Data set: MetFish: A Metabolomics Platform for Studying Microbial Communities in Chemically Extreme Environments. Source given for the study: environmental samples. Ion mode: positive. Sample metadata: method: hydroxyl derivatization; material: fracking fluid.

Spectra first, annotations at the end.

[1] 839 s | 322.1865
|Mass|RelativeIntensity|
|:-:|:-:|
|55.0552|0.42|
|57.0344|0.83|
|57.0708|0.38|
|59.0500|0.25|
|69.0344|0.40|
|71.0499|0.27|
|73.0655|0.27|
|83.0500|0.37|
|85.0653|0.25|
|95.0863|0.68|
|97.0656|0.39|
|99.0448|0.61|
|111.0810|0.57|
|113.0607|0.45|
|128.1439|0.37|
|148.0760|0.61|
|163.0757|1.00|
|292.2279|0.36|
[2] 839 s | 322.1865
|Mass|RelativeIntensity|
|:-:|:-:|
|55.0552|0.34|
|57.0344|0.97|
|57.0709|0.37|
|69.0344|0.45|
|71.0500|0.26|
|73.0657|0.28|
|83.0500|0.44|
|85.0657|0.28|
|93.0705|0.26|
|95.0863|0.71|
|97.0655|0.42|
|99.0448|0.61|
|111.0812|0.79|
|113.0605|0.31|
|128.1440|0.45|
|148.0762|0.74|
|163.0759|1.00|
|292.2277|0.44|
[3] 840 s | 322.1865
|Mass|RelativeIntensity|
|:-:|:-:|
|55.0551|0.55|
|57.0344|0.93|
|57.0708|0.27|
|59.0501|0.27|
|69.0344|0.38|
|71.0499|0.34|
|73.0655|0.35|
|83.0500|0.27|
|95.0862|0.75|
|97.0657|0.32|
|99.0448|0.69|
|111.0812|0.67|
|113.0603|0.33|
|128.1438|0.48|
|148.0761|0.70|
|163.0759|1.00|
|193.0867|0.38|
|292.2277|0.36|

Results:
1 (322.1865): The ion is C14H28NO7+. (p = 0.91).
Peak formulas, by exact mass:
- m/z 163.0757 C10H11O2+
- m/z 113.0607 C6H9O2+
- m/z 111.0810 C7H11O+
- m/z 99.0448 C5H7O2+
- m/z 97.0656 C6H9O+
- m/z 95.0863 C7H11+
- m/z 85.0653 C5H9O+
- m/z 83.0500 C5H7O+
- m/z 73.0655 C4H9O+
- m/z 71.0499 C4H7O+
- m/z 69.0344 C4H5O+
- m/z 59.0500 C3H7O+
- m/z 57.0708 C4H9+
- m/z 57.0344 C3H5O+
- m/z 55.0552 C4H7+
2 (322.1865): The ion is C14H28NO7+.
Peak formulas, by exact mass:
- m/z 163.0759 C10H11O2+
- m/z 113.0605 C6H9O2+
- m/z 111.0812 C7H11O+
- m/z 99.0448 C5H7O2+
- m/z 97.0655 C6H9O+
- m/z 95.0863 C7H11+
- m/z 93.0705 C7H9+
- m/z 85.0657 C5H9O+
- m/z 83.0500 C5H7O+
- m/z 73.0657 C4H9O+
- m/z 71.0500 C4H7O+
- m/z 69.0344 C4H5O+
- m/z 57.0709 C4H9+
- m/z 57.0344 C3H5O+
- m/z 55.0552 C4H7+
3 (322.1865): The ion is C14H28NO7+. (p = 0.91).
Peak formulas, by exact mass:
- m/z 193.0867 C11H13O3+
- m/z 163.0759 C10H11O2+
- m/z 113.0603 C6H9O2+
- m/z 111.0812 C7H11O+
- m/z 99.0448 C5H7O2+
- m/z 97.0657 C6H9O+
- m/z 95.0862 C7H11+
- m/z 83.0500 C5H7O+
- m/z 73.0655 C4H9O+
- m/z 71.0499 C4H7O+
- m/z 69.0344 C4H5O+
- m/z 59.0501 C3H7O+
- m/z 57.0708 C4H9+
- m/z 57.0344 C3H5O+
- m/z 55.0551 C4H7+
